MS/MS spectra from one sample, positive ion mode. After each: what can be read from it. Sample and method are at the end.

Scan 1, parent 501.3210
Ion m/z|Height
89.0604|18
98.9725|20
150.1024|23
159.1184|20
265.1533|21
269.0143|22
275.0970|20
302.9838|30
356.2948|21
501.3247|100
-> No confident match or formula. Retention 4.9 min.

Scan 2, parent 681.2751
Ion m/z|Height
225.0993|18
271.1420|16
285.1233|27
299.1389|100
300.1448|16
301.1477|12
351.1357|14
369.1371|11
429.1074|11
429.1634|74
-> Unassigned. Retention 4.8 min.

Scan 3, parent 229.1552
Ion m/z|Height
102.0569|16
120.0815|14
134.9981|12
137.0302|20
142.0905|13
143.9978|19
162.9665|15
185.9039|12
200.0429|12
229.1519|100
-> No annotation. Retention 1.1 min.

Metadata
Organism: Homo sapiens
Acquired on: maXis 4G
Preparation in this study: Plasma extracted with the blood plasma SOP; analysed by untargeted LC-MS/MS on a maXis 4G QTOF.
Clinical group: healthy
Material: blood plasma
Title: Nobel twin study blood plasma
